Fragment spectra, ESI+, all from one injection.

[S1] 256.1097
166.0416|16 C9H9ClN+ (C4H10O2 lost); 167.0257|7 C9H8ClO+ (C4H11NO lost); 184.0522|60 C9H11ClNO+ (C4H8O lost); 238.0990|100 C13H17ClNO+ (H2O lost)
256.1097|25 C13H19ClNO2+ (precursor)
[M+H]+, C13H18ClNO2, CC1NC(C)(C)COC1(O)c1cccc(Cl)c1, Radafaxine [level 2] The spectrum does not separate it from hydroxybupropion (CC(NC(C)(C)CO)C(=O)c1cccc(Cl)c1). Eluted at 3.4 min.

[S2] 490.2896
104.1068|38 C5H14NO+; 146.9818|10 C2H5NaO4P+; 285.2425|8 C17H33O3+; 431.2164|100 C19H37NaO7P+ (C3H9N lost)
490.2901|6 C22H46NNaO7P+ (precursor)
C22H46NO7P, seen as [M+Na]+: LPC 14:0. Belongs to lysophosphatidylcholine. Eluted at 6.1 min.

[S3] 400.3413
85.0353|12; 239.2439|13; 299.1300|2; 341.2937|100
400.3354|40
Composition C23H46NO4+; not identified further. Estimated probability 0.97. Eluted at 7.1 min.

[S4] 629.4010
163.0001|5 C6H4NaO4+; 181.0107|14 C6H6NaO5+; 199.0212|100 C6H8NaO6+; 452.3617|4
453.3698|13 C29H50NaO2+; 629.4017|39 C35H58NaO8+ (precursor)
Likely formula C35H58O8 ([M+Na]+, ion C35H58NaO8+). Estimated probability 0.95. Eluted at 9.7 min.
Possible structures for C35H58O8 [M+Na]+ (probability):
- Cc1c(C)c2c(c(C)c1OC1OC(C(=O)O)C(O)C(O)C1O)CCC(C)(CCCC(C)CCCC(C)CCCC(C)C)O2 (in silico), p=0.14
- none of these, p=0.86

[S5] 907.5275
203.0527|3; 265.0084|5 C6H11NaO8P+; 283.0187|100 C6H13NaO9P+; 286.9899|4
339.2890|9 C21H39O3+; 441.2373|3; 625.5179|11; 647.5000|16
665.5107|2
Likely formula C47H81O13P ([M+Na]+, ion C47H81NaO13P+). Estimated probability 0.98. Eluted at 15.3 min.

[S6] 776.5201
124.9997|3; 146.9817|36 C2H5NaO4P+; 184.0733|100; 185.0768|22
186.0775|9; 285.2421|7 C17H33O3+; 489.2371|3; 571.4722|15 C37H63O4+
593.4539|93; 717.4460|15 C39H67NaO8P+ (C3H9N lost)
Composition C42H76NNaO8P+; not identified further. Estimated probability 0.93. Eluted at 16.4 min.

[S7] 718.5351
95.0852|10 C7H11+; 97.1008|4 C7H13+; 109.1009|7 C8H13+; 111.1165|3
121.1010|4 C9H13+; 123.1166|4; 135.1168|5 C10H15+; 137.1325|2
149.1322|2; 184.0732|17 C5H15NO4P+; 239.2366|6 C16H31O+; 247.2420|3
265.2521|10 C18H33O+; 308.2943|5 C20H38NO+; 313.2735|4; 339.2888|4
577.5179|100 C37H69O4+
Composition C39H77NO8P+; not identified further. Class: Glycerophospholipids. Estimated probability 1.00. Eluted at 20.7 min.

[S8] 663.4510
439.2033|15 C26H32O4P+; 440.2068|13; 495.2661|91 C30H40O4P+; 496.2693|100
497.2714|9; 551.3293|55 C34H48O4P+; 552.3324|81; 553.3355|8
607.3916|13 C38H56O4P+ (C4H8 lost); 608.3953|25 C38H57O4P+•; 609.3976|2
Putatively Tris(2,4-di-tert-butylphenyl)phosphate (C42H63O4P, [M+H]+): CC(C)(C)c1ccc(OP(=O)(Oc2ccc(C(C)(C)C)cc2C(C)(C)C)Oc2ccc(C(C)(C)C)cc2C(C)(C)C)c(C(C)(C)C)c1 Regioisomers cannot be ruled out by MS2. Eluted at 20.9 min.

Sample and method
Organism: Homo sapiens
Study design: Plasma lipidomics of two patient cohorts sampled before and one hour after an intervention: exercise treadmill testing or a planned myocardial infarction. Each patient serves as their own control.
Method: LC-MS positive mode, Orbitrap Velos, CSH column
Material: plasma
Extract: modified Folch chloroform/methanol
Dataset: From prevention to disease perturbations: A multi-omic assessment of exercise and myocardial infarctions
